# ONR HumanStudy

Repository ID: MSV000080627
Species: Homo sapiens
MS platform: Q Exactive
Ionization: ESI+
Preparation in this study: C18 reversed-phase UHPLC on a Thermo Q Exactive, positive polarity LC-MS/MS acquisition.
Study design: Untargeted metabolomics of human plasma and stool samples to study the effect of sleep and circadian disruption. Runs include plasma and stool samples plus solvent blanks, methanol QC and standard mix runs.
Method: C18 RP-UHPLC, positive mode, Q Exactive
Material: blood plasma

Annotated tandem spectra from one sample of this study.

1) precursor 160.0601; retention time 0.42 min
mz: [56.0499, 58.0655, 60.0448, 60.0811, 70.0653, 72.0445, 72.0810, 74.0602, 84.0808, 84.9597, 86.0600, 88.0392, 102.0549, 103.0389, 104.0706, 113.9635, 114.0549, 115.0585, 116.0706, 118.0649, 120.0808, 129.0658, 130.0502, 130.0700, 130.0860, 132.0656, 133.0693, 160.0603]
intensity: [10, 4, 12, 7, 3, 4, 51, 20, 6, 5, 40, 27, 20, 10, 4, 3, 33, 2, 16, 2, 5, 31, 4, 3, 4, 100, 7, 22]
ion: ["C3H6N+ (C3H4O4 lost)", null, "C2H6NO+ (C4H4O3 lost)", "C3H10N+ (C3O4 lost)", null, null, "C4H10N+ (C2O4 lost)", "C3H8NO+ (C3H2O3 lost)", null, null, "C4H8NO+ (C2H2O3 lost)", "C3H6NO2+ (C3H4O2 lost)", "C4H8NO2+ (C2H2O2 lost)", "C4H7O3+ (C2H3NO lost)", null, null, "C5H8NO2+ (CH2O2 lost)", null, "C5H10NO2+ (CO2 lost)", null, null, null, null, null, null, "C5H10NO3+ (CO lost)", null, "C6H10NO4+ precursor"]
Assignment: Ion formula probably C6H10NO4+. (p = 0.65)

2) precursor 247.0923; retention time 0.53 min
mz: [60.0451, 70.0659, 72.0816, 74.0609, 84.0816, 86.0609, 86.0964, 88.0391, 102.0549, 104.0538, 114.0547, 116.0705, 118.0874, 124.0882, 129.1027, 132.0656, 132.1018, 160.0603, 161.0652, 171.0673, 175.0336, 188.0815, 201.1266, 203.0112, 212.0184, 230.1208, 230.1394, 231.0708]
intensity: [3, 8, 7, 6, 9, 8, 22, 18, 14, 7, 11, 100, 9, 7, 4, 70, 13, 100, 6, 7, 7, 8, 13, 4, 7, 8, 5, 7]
ion: [null, "C4H8N+ (C5H7NO6 lost)", "C4H10N+ (C5H5NO6 lost)", "C3H8NO+ (C6H7NO5 lost)", "C5H10N+ (C4H5NO6 lost)", "C4H8NO+ (C5H7NO5 lost)", "C5H12N+ (C4H3NO6 lost)", "C3H6NO2+ (C6H9NO4 lost)", "C4H8NO2+ (C5H7NO4 lost)", null, "C5H8NO2+ (C4H7NO4 lost)", "C5H10NO2+ (C4H5NO4 lost)", "C5H12NO2+ (C4H3NO4 lost)", null, null, "C5H10NO3+ (C4H5NO3 lost)", "C6H14NO2+ (C3HNO4 lost)", "C6H10NO4+ (C3H5NO2 lost)", null, null, "C5H7N2O5+ (C4H8O lost)", null, null, null, null, null, null, null]
Assignment: Ion formula C9H15N2O6+; adduct and structure open. (p = 0.98).
Candidates, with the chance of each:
  O=C(O)CN(CO)CCN(CC(=O)O)CC(=O)O as [M+H-H2O]+ 0.08
  C=[N+](CCN(CC(=O)O)CC(=O)O)CC(=O)O as [M]+ 0.04
  none of these 0.88

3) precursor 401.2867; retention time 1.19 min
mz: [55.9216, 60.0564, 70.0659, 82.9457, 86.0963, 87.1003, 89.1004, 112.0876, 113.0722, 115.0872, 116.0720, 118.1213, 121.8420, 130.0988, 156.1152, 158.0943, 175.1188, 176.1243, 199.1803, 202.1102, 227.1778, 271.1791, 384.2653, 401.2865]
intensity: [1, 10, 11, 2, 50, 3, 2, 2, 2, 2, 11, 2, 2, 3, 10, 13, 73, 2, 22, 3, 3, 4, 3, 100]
ion: [null, null, "C4H8N+", null, "C5H12N+", null, null, null, null, null, null, null, null, null, null, null, "C6H15N4O2+", null, "C11H23N2O+", null, null, null, null, "C18H37N6O4+ precursor"]
Assignment: [M+H]+ of C18H36N6O4: isoleucylleucylarginine, CCC(C)C(N)C(=O)NC(CC(C)C)C(=O)NC(CCCN=C(N)N)C(=O)O, or an isomer much like it. (p = 0.97).
Candidates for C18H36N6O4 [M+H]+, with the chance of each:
  leucylleucylarginine, CC(C)CC(N)C(=O)NC(CC(C)C)C(=O)NC(CCCN=C(N)N)C(=O)O 0.30
  isoleucylleucylarginine, CCC(C)C(N)C(=O)NC(CC(C)C)C(=O)NC(CCCN=C(N)N)C(=O)O 0.04
  leucylisoleucylarginine, CCC(C)C(NC(=O)C(N)CC(C)C)C(=O)NC(CCCN=C(N)N)C(=O)O 0.03
  none of these 0.63

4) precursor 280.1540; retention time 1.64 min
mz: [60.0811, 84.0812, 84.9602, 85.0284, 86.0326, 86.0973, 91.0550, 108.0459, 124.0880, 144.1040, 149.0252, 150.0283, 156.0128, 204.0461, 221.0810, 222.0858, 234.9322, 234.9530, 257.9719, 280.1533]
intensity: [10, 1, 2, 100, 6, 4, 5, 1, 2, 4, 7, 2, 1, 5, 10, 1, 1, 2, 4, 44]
ion: ["C3H10N+ protonated trimethylamine", null, null, "C4H5O2+ acylcarnitine marker", null, null, "C7H7+ benzyl/tropylium", null, null, null, null, null, null, null, "C12H13O4+ (*CC(CC(=O)O)OC(=O)Cc1ccccc1)", null, null, null, null, "C15H22NO4+ precursor"]
Assignment: Level 2: Phenylacetyl-carnitine | C15H22NO4 | [M]+ | C[N+](C)(C)CC(CC(=O)O)OC(=O)Cc1ccccc1

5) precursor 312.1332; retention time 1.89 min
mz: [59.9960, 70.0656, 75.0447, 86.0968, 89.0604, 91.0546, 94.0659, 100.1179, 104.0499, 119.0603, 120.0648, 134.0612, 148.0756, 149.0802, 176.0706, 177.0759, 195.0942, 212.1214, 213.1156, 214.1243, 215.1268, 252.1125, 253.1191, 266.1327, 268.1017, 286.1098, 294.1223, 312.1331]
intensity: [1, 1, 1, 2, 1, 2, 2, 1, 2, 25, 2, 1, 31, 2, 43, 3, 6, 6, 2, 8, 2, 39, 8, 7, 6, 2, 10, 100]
ion: [null, null, null, "C5H12N+", null, null, "C6H8N+", null, "C7H6N+", "C7H7N2+ (C10H11NO3 lost)", null, null, "C9H10NO+ (C8H8N2O2 lost)", null, "C10H10NO2+ (C7H8N2O lost)", null, null, null, null, "C14H16NO+ (C3H2N2O2 lost)", null, "C15H14N3O+ (C2H4O2 lost)", null, null, null, null, "C17H16N3O2+ (H2O lost)", "C17H18N3O3+ precursor"]
Assignment: Ion C17H18N3O3+, likely [M+H]+ of C17H17N3O3; structure open. (p = 0.87).
Candidates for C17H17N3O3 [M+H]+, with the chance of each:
  O=C(O)CCC(=O)Nc1ccc(C2Nc3ccccc3N2)cc1 0.25
  COc1cc2c(cc1OC)C(c1ccc(N)cc1)=NNC(=O)C2 0.09
  none of these 0.66

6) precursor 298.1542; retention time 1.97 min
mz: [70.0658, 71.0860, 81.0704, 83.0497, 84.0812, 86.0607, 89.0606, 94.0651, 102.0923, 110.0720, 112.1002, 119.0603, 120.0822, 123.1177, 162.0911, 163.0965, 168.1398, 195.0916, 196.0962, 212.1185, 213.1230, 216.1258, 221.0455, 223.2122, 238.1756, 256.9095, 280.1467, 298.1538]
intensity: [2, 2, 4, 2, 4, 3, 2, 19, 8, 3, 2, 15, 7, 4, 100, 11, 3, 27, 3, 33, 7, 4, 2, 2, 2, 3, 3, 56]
ion: [null, null, null, null, "C5H10N+", null, null, "C6H8N+", "C5H12NO+ (C12H8N2O lost)", null, null, "C7H7N2+ (C10H13NO2 lost)", null, "C9H15+ (C8H5N3O2 lost)", "C10H12NO+ (C7H8N2O lost)", null, null, "C13H11N2+ (C4H9NO2 lost)", null, "C13H14N3+ (C4H6O2 lost)", null, null, null, null, null, null, null, "C17H20N3O2+ precursor"]
Assignment: Ion C17H20N3O2+, likely [M+H]+ of C17H19N3O2; structure open. (p = 0.80)

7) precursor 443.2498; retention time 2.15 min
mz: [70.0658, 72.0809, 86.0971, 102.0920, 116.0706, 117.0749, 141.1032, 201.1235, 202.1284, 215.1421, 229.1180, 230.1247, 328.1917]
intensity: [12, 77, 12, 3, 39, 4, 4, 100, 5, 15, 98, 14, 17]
ion: ["C4H8N+", "C4H10N+", "C5H12N+", null, "C5H10NO2+", null, null, "C9H17N2O3+", null, "C15H19O+", "C10H17N2O4+", null, null]
Assignment: Ion C20H35N4O7+, likely [M+H]+ of C20H34N4O7; structure open. (p = 0.99).
Candidates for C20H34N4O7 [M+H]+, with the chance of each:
  CC(C)CC(NC(=O)C(N)CC(=O)O)C(=O)NC(C(=O)N1CCCC1C(=O)O)C(C)C (in silico) 0.06
  CCC(C)C(NC(=O)C(N)CC(=O)O)C(=O)NC(C(=O)N1CCCC1C(=O)O)C(C)C (in silico) 0.04
  none of these 0.90

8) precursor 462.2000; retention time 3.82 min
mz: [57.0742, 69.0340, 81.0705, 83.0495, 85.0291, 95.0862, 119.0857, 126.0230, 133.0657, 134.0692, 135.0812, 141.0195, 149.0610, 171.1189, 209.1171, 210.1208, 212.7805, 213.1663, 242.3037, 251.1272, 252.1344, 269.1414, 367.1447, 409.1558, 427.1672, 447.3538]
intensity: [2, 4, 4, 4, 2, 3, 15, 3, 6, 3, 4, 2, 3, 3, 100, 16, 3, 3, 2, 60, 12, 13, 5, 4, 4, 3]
ion: [null, "C4H5O+", null, null, null, null, "C9H11+", null, "C9H9O+", null, null, null, null, null, "C12H17O3+", null, null, null, null, "C14H19O4+", null, null, null, null, null, null]
Assignment: Ion C20H32NO11+, likely [M+NH4]+ of C20H28O11; structure open. (p = 0.96)

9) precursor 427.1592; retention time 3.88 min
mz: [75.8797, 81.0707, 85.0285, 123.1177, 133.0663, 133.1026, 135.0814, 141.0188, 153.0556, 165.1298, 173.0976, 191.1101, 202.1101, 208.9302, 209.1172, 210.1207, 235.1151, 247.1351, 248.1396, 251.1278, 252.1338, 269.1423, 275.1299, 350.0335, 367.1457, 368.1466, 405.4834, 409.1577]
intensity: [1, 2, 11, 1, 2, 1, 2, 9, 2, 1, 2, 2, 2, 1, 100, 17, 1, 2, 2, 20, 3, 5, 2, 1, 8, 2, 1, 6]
ion: [null, null, "C4H5O2+", null, null, null, null, "C6H5O4+", null, null, null, null, null, null, "C12H17O3+", null, null, null, null, "C14H19O4+ (C6H8O6 lost)", null, null, null, null, null, null, null, null]
Assignment: Ion formula C20H27O10+; adduct and structure open. (p = 0.98)

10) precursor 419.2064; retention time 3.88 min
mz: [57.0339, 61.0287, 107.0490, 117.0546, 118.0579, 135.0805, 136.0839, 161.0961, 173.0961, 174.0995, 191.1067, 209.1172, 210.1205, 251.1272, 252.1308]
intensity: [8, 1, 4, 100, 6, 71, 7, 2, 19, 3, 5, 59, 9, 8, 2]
ion: ["C3H5O+", null, null, "C5H9O3+", null, "C9H11O+", null, null, "C12H13O+", null, "C12H15O2+", "C12H17O3+", null, "C14H19O4+ (C9H12O3 lost)", null]
Assignment: Ion C23H31O7+, likely [M+H]+ of C23H30O7; structure open. Likely class: Benzene and substituted derivatives. (p = 0.99).
Candidates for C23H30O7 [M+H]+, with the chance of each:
  CC(=O)OCC(O)COc1ccc(C(C)(C)c2ccc(OCC(O)CO)cc2)cc1 (in silico) 0.14
  CC(=O)OC(CO)COc1ccc(C(C)(C)c2ccc(OCC(O)CO)cc2)cc1 (in silico) 0.05
  none of these 0.81

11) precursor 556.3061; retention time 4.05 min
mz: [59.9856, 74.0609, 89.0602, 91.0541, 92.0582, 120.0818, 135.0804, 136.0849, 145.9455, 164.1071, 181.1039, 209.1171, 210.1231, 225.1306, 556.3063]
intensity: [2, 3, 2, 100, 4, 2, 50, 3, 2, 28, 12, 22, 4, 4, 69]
ion: [null, null, null, "C7H7+", null, null, "C9H11O+", null, null, "C10H14NO+", null, "C12H17O3+", null, null, "C35H42NO5+ precursor"]
Assignment: Ion formula C35H42NO5+; adduct and structure open. (p = 0.99)

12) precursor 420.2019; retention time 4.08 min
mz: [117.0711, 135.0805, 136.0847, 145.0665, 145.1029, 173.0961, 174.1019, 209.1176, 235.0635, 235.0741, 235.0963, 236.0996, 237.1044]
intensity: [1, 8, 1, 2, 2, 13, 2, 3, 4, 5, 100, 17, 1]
ion: [null, "C9H11O+", null, null, null, "C12H13O+", null, null, null, null, "C13H15O4+ (C9H15NO3 lost)", null, null]
Assignment: Ion C22H30NO7+, likely [M+NH4]+ of C22H26O7; structure open. (p = 0.95).
Candidates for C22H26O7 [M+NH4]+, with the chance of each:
  CC(C)(c1ccc(OCC(O)CO)cc1)c1ccc(OCC2COC(=O)O2)cc1 (in silico) 0.21
  none of these 0.79
